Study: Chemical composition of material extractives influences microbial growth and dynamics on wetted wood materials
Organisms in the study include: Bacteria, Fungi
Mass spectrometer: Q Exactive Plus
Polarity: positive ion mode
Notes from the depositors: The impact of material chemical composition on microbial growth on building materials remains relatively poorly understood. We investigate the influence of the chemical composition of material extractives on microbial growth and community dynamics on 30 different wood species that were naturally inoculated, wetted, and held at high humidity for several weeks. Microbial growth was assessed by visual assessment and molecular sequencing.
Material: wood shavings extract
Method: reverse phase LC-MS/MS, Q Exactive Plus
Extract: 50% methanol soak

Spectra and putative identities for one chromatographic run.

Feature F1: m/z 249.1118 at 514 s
118.0776: I = 9 C9H10+•
128.0618: I = 3
129.0696: I = 8 C10H9+ (C4H8O4 lost)
131.0854: I = 19 C10H11+ (C4H6O4 lost)
133.0642: I = 4 C9H9O+ (C5H8O3 lost)
133.1009: I = 3 C10H13+ (C4H4O4 lost)
143.0848: I = 5 C11H11+ (C3H6O4 lost)
145.0645: I = 4 C10H9O+ (C4H8O3 lost)
150.0674: I = 3
157.0646: I = 8 C11H9O+ (C3H8O3 lost)
159.0803: I = 37 C11H11O+ (C3H6O3 lost)
161.0958: I = 55 C11H13O+ (C3H4O3 lost)
171.0804: I = 8 C12H11O+ (C2H6O3 lost)
187.0752: I = 29 C12H11O2+ (C2H6O2 lost)
189.0908: I = 17 C12H13O2+ (C2H4O2 lost)
199.0744: I = 5 C13H11O2+ (CH6O2 lost)
204.0776: I = 17 C12H12O3+•
205.0848: I = 4 C12H13O3+ (C2H4O lost)
216.0781: I = 6 C13H12O3+•
221.1167: I = 8 C13H17O3+ (CO lost)
231.1011: I = 16 C14H15O3+ (H2O lost)
249.1117: I = 100 C14H17O4+ precursor
Call: Ion formula C14H17O4+; adduct and structure open. Confidence 1.00.

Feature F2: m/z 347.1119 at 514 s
75.0260: I = 13
123.0439: I = 99 C7H7O2+
124.0468: I = 3
153.0544: I = 19 C8H9O3+ (C10H10O4 lost)
165.0545: I = 33 C9H9O3+ (C9H10O4 lost)
177.0544: I = 31 C10H9O3+ (C8H10O4 lost)
195.0648: I = 10 C10H11O4+ (C8H8O3 lost)
203.0701: I = 3
207.0650: I = 100 C11H11O4+ (C7H8O3 lost)
208.0686: I = 6
219.0648: I = 22 C12H11O4+ (C6H8O3 lost)
271.0595: I = 3
286.2185: I = 6
304.2317: I = 2
Call: C18H19O7+; most likely C18H18O7 as [M+H]+. No structure assigned. Confidence 0.85.

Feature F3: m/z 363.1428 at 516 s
123.0437: I = 21 C7H7O2+
129.9500: I = 2
138.1361: I = 2
163.0389: I = 3
167.0700: I = 100 C9H11O3+ (C10H12O4 lost)
181.0863: I = 3
189.0221: I = 3
193.0496: I = 12 C10H9O4+ (C9H14O3 lost)
205.7639: I = 2
244.8030: I = 2
303.0879: I = 3
Call: C19H23O7+; most likely C19H22O7 as [M+H]+. No structure assigned. Confidence 0.94.

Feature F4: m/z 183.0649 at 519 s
67.0542: I = 2 C5H7+ (C4H4O4 lost)
72.9370: I = 4
77.0385: I = 14 C6H5+ phenyl
95.0490: I = 100 C6H7O+ (C3H4O3 lost)
96.0523: I = 5
97.9687: I = 6
98.9840: I = 2
113.9636: I = 19
123.0439: I = 69 C7H7O2+ (C2H4O2 lost)
124.0473: I = 4
140.0466: I = 30 C7H8O3+•
141.9584: I = 6
153.0540: I = 2
155.0701: I = 34 C8H11O3+ (CO lost)
183.0651: I = 8 C9H11O4+ precursor
Call: C9H10O4, seen as [M+H]+. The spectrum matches Syringaldehyde, c1(OC)cc(C=O)cc(OC)c1O (MSI level 2).

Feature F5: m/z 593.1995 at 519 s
123.0438: I = 34 C7H7O2+
127.0389: I = 5 C6H7O3+
137.0232: I = 17 C7H5O3+
137.0595: I = 100 C8H9O2+
138.0628: I = 4
139.0387: I = 2
147.0437: I = 6 C9H7O2+
155.0341: I = 4
163.0387: I = 9 C9H7O3+
165.0544: I = 6 C9H9O3+
167.0336: I = 4
177.0540: I = 3
261.0392: I = 2
273.0391: I = 6 C14H9O6+
287.0551: I = 10 C15H11O6+
287.0915: I = 4 C16H15O5+
289.0336: I = 2
299.0919: I = 4
303.0497: I = 4
Call: Ion formula C32H33O11+; adduct and structure open. Confidence 0.96.

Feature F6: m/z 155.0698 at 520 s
67.0543: I = 4 C5H7+ (C3H4O3 lost)
72.9371: I = 7
77.0385: I = 13 C6H5+ (C2H6O3 lost)
95.0491: I = 100 C6H7O+ (C2H4O2 lost)
95.0855: I = 2
96.0525: I = 6
109.1013: I = 2
113.9637: I = 18
123.0440: I = 41 C7H7O2+ (CH4O lost)
124.0471: I = 3
140.0468: I = 5
155.0702: I = 12 C8H11O3+ precursor
Call: Ion formula C8H11O3+; adduct and structure open. May be an in-source fragment. Confidence 1.00.

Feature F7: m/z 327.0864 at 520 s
57.9743: I = 3
74.0286: I = 3
92.1235: I = 3
98.9841: I = 34
103.8924: I = 3
123.0436: I = 14 C7H7O2+
133.0017: I = 4
147.0439: I = 17 C9H7O2+ (C9H8O4 lost)
163.0387: I = 5 C9H7O3+ (C9H8O3 lost)
175.0387: I = 100 C10H7O3+ (C8H8O3 lost)
177.0544: I = 13 C10H9O3+ (C8H6O3 lost)
189.0551: I = 13 C11H9O3+ (C7H6O3 lost)
205.0496: I = 20 C11H9O4+ (C7H6O2 lost)
217.0501: I = 13 C12H9O4+ (C6H6O2 lost)
218.2253: I = 3
271.0544: I = 3
309.0750: I = 5 C18H13O5+ (H2O lost)
327.0826: I = 19 C18H15O6+ precursor
Call: Ion formula C18H15O6+; adduct and structure open. Confidence 1.00.

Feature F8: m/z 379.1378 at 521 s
99.9327: I = 2
121.0646: I = 3
123.0440: I = 8 C7H7O2+
137.0598: I = 3
153.0544: I = 2
167.0699: I = 12 C9H11O3+
179.0695: I = 15 C10H11O3+
181.0494: I = 69 C9H9O4+ (C10H14O4 lost)
181.0856: I = 11 C10H13O3+ (C9H10O5 lost)
182.0540: I = 2
207.0650: I = 100 C11H11O4+ (C8H12O4 lost)
208.0679: I = 4
213.0903: I = 3
241.0854: I = 8 C15H13O3+ (C4H10O5 lost)
269.0793: I = 2
273.1130: I = 3
301.1065: I = 9 C17H17O5+ (C2H6O3 lost)
302.1106: I = 2
Call: C19H23O8+; most likely C19H22O8 as [M+H]+. No structure assigned. Confidence 0.94.
Structure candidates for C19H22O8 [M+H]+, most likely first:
COc1cc(C(=O)C(CO)c2cc(OC)c(O)c(OC)c2)cc(OC)c1O, p=0.18
COc1cc(C(=O)C(CO)Oc2c(OC)cccc2OC)cc(OC)c1O, p=0.07
something else, p=0.75

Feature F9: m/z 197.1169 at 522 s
81.0698: I = 2
93.0699: I = 3
95.0489: I = 5 C6H7O+ (C5H10O2 lost)
95.0854: I = 6 C7H11+ (C4H6O3 lost)
107.0854: I = 8 C8H11+ (C3H6O3 lost)
109.1011: I = 5 C8H13+ (C3H4O3 lost)
113.9634: I = 7
123.0440: I = 10 C7H7O2+ (C4H10O lost)
133.1010: I = 8 C10H13+ (CH2O2 + H2O lost)
135.1165: I = 17 C10H15+ (CH2O3 lost)
137.0599: I = 6 C8H9O2+ (C3H8O lost)
139.0754: I = 3
140.0466: I = 70 C7H8O3+•
141.0500: I = 5
151.0392: I = 7
155.0701: I = 100 C8H11O3+ (C3H6 lost)
156.0737: I = 7
161.0963: I = 6 C11H13O+ (2 H2O lost)
167.0702: I = 19 C9H11O3+ (C2H6 lost)
179.0707: I = 6
179.1065: I = 29 C11H15O2+ (H2O lost)
197.1172: I = 26 C11H17O3+ precursor
Call: Ion formula C11H17O3+; adduct and structure open. Confidence 1.00.

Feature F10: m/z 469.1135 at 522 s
123.0440: I = 64 C7H7O2+
137.0599: I = 6 C8H9O2+
139.0389: I = 53 C7H7O3+
147.0442: I = 20 C9H7O2+
155.0700: I = 10 C8H11O3+
165.0181: I = 100 C8H5O4+
165.0552: I = 7 C9H9O3+
179.0340: I = 19 C9H7O4+
183.0287: I = 12 C8H7O5+
195.0290: I = 19 C9H7O5+
209.0784: I = 6
247.0570: I = 5
271.0599: I = 28 C15H11O5+ (C9H10O5 lost)
298.0275: I = 6
299.0552: I = 53 C16H11O6+ (C8H10O4 lost)
299.0887: I = 17
317.0641: I = 53 C16H13O7+ (C8H8O3 lost)
Call: C24H21O10+; most likely C24H20O10 as [M+H]+. No structure assigned. Confidence 0.95.

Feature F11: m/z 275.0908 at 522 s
103.0539: I = 2 C8H7+ (C7H8O5 lost)
107.0490: I = 29 C7H7O+ hydroxybenzyl
139.0388: I = 100 C7H7O3+ (C8H8O2 lost)
139.8400: I = 3
140.0421: I = 5
145.0645: I = 6 C10H9O+ (C5H6O4 lost)
149.0596: I = 25 C9H9O2+ (C6H6O3 lost)
169.0491: I = 2 C8H9O4+ (C7H6O lost)
191.0701: I = 10 C11H11O3+ (C4H4O2 lost)
Call: Neutral formula C15H14O5 ([M+H]+); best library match Afzelechin, SMILES Oc1ccc(C2Oc3cc(O)cc(O)c3CC2O)cc1.

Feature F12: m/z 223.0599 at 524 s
97.9686: I = 1
107.0490: I = 2 C7H7O+ (C4H4O4 lost)
113.9633: I = 2
123.0435: I = 1
135.0438: I = 2 C8H7O2+ (C3H4O3 lost)
141.9584: I = 3
149.0232: I = 33 C8H5O3+ (C3H6O2 lost)
150.0265: I = 2
163.0389: I = 6 C9H7O3+ (C2H4O2 lost)
177.0544: I = 3 C10H9O3+ (CH2O2 lost)
190.0259: I = 5 C10H6O4+•
191.0319: I = 1
195.0652: I = 1 C10H11O4+ (CO lost)
208.0364: I = 11 C10H8O5+•
223.0598: I = 100 C11H11O5+ precursor
Call: C11H11O5+; most likely C11H10O5 as [M+H]+. No structure assigned. Confidence 0.92.
Structure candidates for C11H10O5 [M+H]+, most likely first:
ethyl 2-(1,3-benzodioxol-5-yl)-2-oxoacetate, CCOC(=O)C(=O)c1ccc2c(c1)OCO2, p=0.05
2-(2-oxopropoxycarbonyl)benzoic acid, CC(=O)COC(=O)c1ccccc1C(=O)O, p=0.04
2-(oxiran-2-ylmethoxycarbonyl)benzoic acid, O=C(O)c1ccccc1C(=O)OCC1CO1, p=0.03
something else, p=0.88

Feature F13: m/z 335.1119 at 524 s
167.0694: I = 3
197.0593: I = 6 C13H9O2+ (C4H10O5 lost)
225.0549: I = 5 C14H9O3+ (C3H10O4 lost)
238.0624: I = 3
242.0573: I = 4
255.0656: I = 5 C15H11O4+ (C2H8O3 lost)
256.0723: I = 13 C15H12O4+•
257.0797: I = 5 C15H13O4+ (C2H6O3 lost)
259.0587: I = 4
267.0647: I = 6 C16H11O4+ (CH8O3 lost)
273.0762: I = 2
284.0676: I = 95 C16H12O5+•
285.0756: I = 34 C16H13O5+ (CH6O2 lost)
302.0779: I = 89 C16H14O6+•
303.0821: I = 4
317.1010: I = 100 C17H17O6+ (H2O lost)
317.1383: I = 3
318.1022: I = 4
Call: C17H19O7+; most likely C17H18O7 as [M+H]+. No structure assigned. Confidence 0.97.
Structure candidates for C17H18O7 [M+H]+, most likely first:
Ventiloquinone K, COC1=C(O)c2c(OC)c3c(c(O)c2C(=O)C1=O)C(C)OC(C)C3, p=0.08
COc1cc(O)c2c(c1OC)C(=O)C1=C(CC(C)(O)CC1O)C2=O, p=0.04
something else, p=0.88

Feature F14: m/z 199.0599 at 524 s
69.0699: I = 13 C5H9+ (C4H2O5 lost)
74.0963: I = 6
91.0541: I = 2
93.0695: I = 9 C7H9+ (C2H2O5 lost)
111.0441: I = 11 C6H7O2+ (C3H4O3 lost)
111.1167: I = 7
121.0649: I = 9 C8H9O+ (CH2O4 lost)
128.9505: I = 15
139.0388: I = 100 C7H7O3+ (C2H4O2 lost)
140.0434: I = 6
156.0415: I = 29 C7H8O4+•
166.0622: I = 5
171.0647: I = 8 C8H11O4+ (CO lost)
181.0498: I = 5 C9H9O4+ (H2O lost)
181.0856: I = 43
199.0599: I = 22 C9H11O5+ precursor
Call: C9H11O5+; most likely C9H10O5 as [M+H]+. No structure assigned. Confidence 0.96.

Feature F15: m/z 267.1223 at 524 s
129.0699: I = 5 C10H9+ (C4H10O5 lost)
131.0854: I = 10 C10H11+ (C4H8O5 lost)
143.0853: I = 3
145.0647: I = 2
157.0648: I = 5 C11H9O+ (C3H10O4 lost)
159.0803: I = 25 C11H11O+ (C3H8O4 lost)
161.0960: I = 7 C11H13O+ (C3H6O4 lost)
171.0801: I = 4
187.0752: I = 19 C12H11O2+ (C2H8O3 lost)
189.0908: I = 11 C12H13O2+ (C2H6O3 lost)
199.0747: I = 3
204.0780: I = 9
216.0779: I = 3
219.1014: I = 6 C13H15O3+ (CH4O2 lost)
221.1169: I = 4 C13H17O3+ (CH2O2 lost)
231.1013: I = 10 C14H15O3+ (2 H2O lost)
249.1118: I = 100 C14H17O4+ (H2O lost)
250.1153: I = 9
Call: C14H19O5+; most likely C14H18O5 as [M+H]+. No structure assigned. Confidence 0.94.

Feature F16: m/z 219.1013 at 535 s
57.0701: I = 2
89.0596: I = 8
109.1013: I = 4
123.1163: I = 2
129.0698: I = 11 C10H9+ (C3H6O3 lost)
131.0856: I = 17 C10H11+ (C3H4O3 lost)
141.0697: I = 14 C11H9+ (C2H6O3 lost)
155.1065: I = 3
157.0644: I = 7 C11H9O+ (C2H6O2 lost)
158.0719: I = 2
159.0802: I = 21 C11H11O+ (C2H4O2 lost)
169.0643: I = 8 C12H9O+ (CH6O2 lost)
174.0671: I = 21 C11H10O2+•
175.0755: I = 4 C11H11O2+ (C2H4O lost)
186.0680: I = 9
189.0907: I = 100 C12H13O2+ (CH2O lost)
190.0940: I = 2
191.1079: I = 6
201.0907: I = 34 C13H13O2+ (H2O lost)
219.1011: I = 63 C13H15O3+ precursor
Call: Ion formula C13H15O3+; adduct and structure open. Confidence 1.00.

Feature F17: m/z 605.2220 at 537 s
91.0541: I = 3
109.0648: I = 12 C7H9O+
123.0434: I = 3
133.0286: I = 15 C8H5O2+
137.0596: I = 78 C8H9O2+
153.0540: I = 3
165.0544: I = 58 C9H9O3+
166.0577: I = 3
167.0698: I = 24 C9H11O3+
181.0494: I = 10 C9H9O4+
197.0806: I = 100 C10H13O4+
198.0847: I = 4
244.2986: I = 2
319.1160: I = 9 C17H19O6+
331.1164: I = 84 C18H19O6+
332.1198: I = 10
Call: C30H37O13+; most likely C30H36O13 as [M+H]+. No structure assigned. Confidence 0.88.

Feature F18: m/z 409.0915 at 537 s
127.0752: I = 3
189.0909: I = 3
219.1015: I = 33
220.1048: I = 4
249.1115: I = 8
257.0440: I = 100 C14H9O5+ (C8H8O3 lost)
258.0479: I = 3
287.0542: I = 19 C15H11O6+ (C7H6O2 lost)
391.0827: I = 4
409.0918: I = 48 C22H17O8+ precursor
Call: C22H17O8+; most likely C22H16O8 as [M+H]+. No structure assigned. Likely class: Flavonoids. Confidence 0.93.
Structure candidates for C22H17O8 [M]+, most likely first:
Oc1cc(O)c2cc3c4c(c(O)cc3[o+]c2c1)CC(O)C(c1ccc(O)c(O)c1)O4, p=0.14
something else, p=0.86

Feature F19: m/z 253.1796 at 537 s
75.0900: I = 5
78.9771: I = 6
81.0698: I = 9 C6H9+ (C9H16O3 lost)
111.0805: I = 10 C7H11O+ (C8H14O2 lost)
121.1013: I = 13 C9H13+ (C6H12O3 lost)
130.8580: I = 5
135.0805: I = 14 C9H11O+ (C6H14O2 lost)
147.1165: I = 11 C11H15+ (C4H10O3 lost)
159.1168: I = 10 C12H15+ (C3H10O3 lost)
177.1270: I = 43 C12H17O+ (C3H8O2 lost)
181.0500: I = 5
182.1113: I = 6
193.0486: I = 7
205.1587: I = 14 C14H21O+ (CH4O2 lost)
215.0565: I = 7
217.1585: I = 13 C15H21O+ (2 H2O lost)
235.1690: I = 100 C15H23O2+ (H2O lost)
253.1784: I = 7 C15H25O3+ precursor
Call: C15H25O3+; most likely C15H24O3 as [M+H]+. No structure assigned. Confidence 0.95.
Structure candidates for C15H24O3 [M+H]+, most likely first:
Nootkatone-11,12-diol, CC1CC(=O)C=C2CCC(C(C)(O)CO)CC21C, p=0.31
CC1=CC(=O)CC(C)C12CCC(C(C)(O)CO)C2, p=0.16
Rhinomilisin J, CC1CCC2=C(C1=O)C(C(C)(O)CO)CCC2C, p=0.03
something else, p=0.50

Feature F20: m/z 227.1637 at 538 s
95.0490: I = 29 C6H7O+ (C7H16O2 lost)
107.0855: I = 8 C8H11+ (C5H12O3 lost)
109.1013: I = 7 C8H13+ (C5H10O3 lost)
115.9632: I = 7
125.0961: I = 100 C8H13O+ (C5H10O2 lost)
128.9510: I = 9
133.1012: I = 8 C10H13+ (C3H10O3 lost)
140.0468: I = 14
142.0299: I = 6
145.9297: I = 16
149.0597: I = 9
153.0910: I = 25 C9H13O2+ (C4H10O lost)
155.0702: I = 9 C8H11O3+ (C5H12 lost)
163.9401: I = 14
167.0701: I = 81
170.0579: I = 8
177.0546: I = 11
181.0502: I = 14
181.0869: I = 8
186.2223: I = 8
209.0804: I = 8
209.1540: I = 8 C13H21O2+ (H2O lost)
Call: Ion formula C13H23O3+; adduct and structure open. Confidence 0.96.

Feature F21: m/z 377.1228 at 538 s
54.9205: I = 2
123.0439: I = 100 C7H7O2+
139.0387: I = 91 C7H7O3+
140.0418: I = 3
147.0440: I = 4
151.0389: I = 8 C8H7O3+
167.0699: I = 4
189.0914: I = 3
219.1012: I = 38 C13H15O3+ (C6H6O5 lost)
242.3052: I = 2
273.9974: I = 2
Call: C19H21O8+; most likely C19H20O8 as [M+H]+. No structure assigned. Confidence 0.72.
Structure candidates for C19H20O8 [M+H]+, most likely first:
epicatechin 3'-O-3-hydroxy-2-methyl-propanoate, CC(CO)C(=O)OC1Cc2c(O)cc(O)cc2OC1c1ccc(O)c(O)c1, p=0.17
CCCC(=O)OC1Cc2c(O)cc(O)cc2OC1c1cc(O)c(O)c(O)c1, p=0.09
CC(C)OC(=O)OC1Cc2c(O)cc(O)cc2OC1c1ccc(O)c(O)c1, p=0.09
CC(O)CC(=O)OC1Cc2c(O)cc(O)cc2OC1c1ccc(O)c(O)c1, p=0.06
something else, p=0.59

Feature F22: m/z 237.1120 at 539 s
54.9571: I = 5
54.9832: I = 4
58.0536: I = 5
86.0811: I = 6
107.9050: I = 9
131.0851: I = 16 C10H11+ (C3H6O4 lost)
159.0801: I = 15 C11H11O+ (C2H6O3 lost)
174.0701: I = 14
184.1331: I = 11
184.1481: I = 9
189.0908: I = 96 C12H13O2+ (CH4O2 lost)
201.0915: I = 29 C13H13O2+ (2 H2O lost)
219.1006: I = 100 C13H15O3+ (H2O lost)
Call: C13H17O4+; most likely C13H16O4 as [M+H]+. No structure assigned. Confidence 0.96.
Structure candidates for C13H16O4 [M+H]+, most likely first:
COc1cc(C2OCC3COCC32)ccc1O, p=0.34
COc1cc(C23COCC2COC3)ccc1O, p=0.14
something else, p=0.52

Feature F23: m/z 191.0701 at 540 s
57.0700: I = 11
59.0494: I = 100 C3H7O+ (C8H4O2 lost)
94.0371: I = 5
103.0541: I = 7 C8H7+ (C3H4O3 lost)
105.9627: I = 62
131.0488: I = 23 C9H7O+ (C2H4O2 lost)
133.1014: I = 7
135.8985: I = 6
145.1013: I = 8
148.0516: I = 7
149.0231: I = 82 C8H5O3+ (C3H6 lost)
149.0448: I = 9
149.9524: I = 13
150.0268: I = 10
163.0751: I = 12 C10H11O2+ (CO lost)
173.0956: I = 8
191.0701: I = 12 C11H11O3+ precursor
Call: Ion formula C11H11O3+; adduct and structure open. Confidence 0.97.
Structure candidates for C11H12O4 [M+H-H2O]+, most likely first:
Methyl ferulate, COC(=O)C=Cc1ccc(O)c(OC)c1, p=0.13
something else, p=0.87

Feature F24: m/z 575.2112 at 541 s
79.0541: I = 8 C6H7+
107.0488: I = 7 C7H7O+
109.0648: I = 8 C7H9O+
123.0438: I = 6 C7H7O2+
133.0283: I = 7 C8H5O2+
135.0441: I = 26 C8H7O2+
137.0598: I = 61 C8H9O2+
149.0600: I = 25 C9H9O2+
151.0387: I = 6 C8H7O3+
165.0545: I = 56 C9H9O3+
167.0702: I = 91 C9H11O3+
183.0648: I = 6 C9H11O4+
197.0803: I = 100 C10H13O4+
233.2930: I = 5
256.0327: I = 5
265.2898: I = 5
301.1075: I = 36 C17H17O5+
331.1170: I = 68 C18H19O6+
461.3978: I = 5
484.3492: I = 6
Call: C29H35O12+; most likely C29H34O12 as [M+H]+. No structure assigned. Confidence 0.92.

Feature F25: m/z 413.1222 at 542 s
78.0015: I = 6
86.9151: I = 6
123.0440: I = 100 C7H7O2+
135.0448: I = 8 C8H7O2+
139.0392: I = 33 C7H7O3+
147.0436: I = 8 C9H7O2+
151.0390: I = 82 C8H7O3+
165.0547: I = 8 C9H9O3+
167.0704: I = 8 C9H11O3+
181.0500: I = 10 C9H9O4+
193.0490: I = 8 C10H9O4+
197.0810: I = 13 C10H13O4+
230.2777: I = 8
245.0473: I = 7
248.0464: I = 7
285.0760: I = 14 C16H13O5+ (C6H8O3 lost)
303.0864: I = 49 C16H15O6+ (C6H6O2 lost)
401.0360: I = 8
Call: C22H21O8+; most likely C22H20O8 as [M+H]+. No structure assigned. Confidence 0.94.
Structure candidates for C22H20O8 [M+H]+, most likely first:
4beta-(2,4-Dihydroxy-3-methoxyphenyl)fisetinidol, COc1c(O)ccc(C2c3ccc(O)cc3OC(c3ccc(O)c(O)c3)C2O)c1O, p=0.14
something else, p=0.86
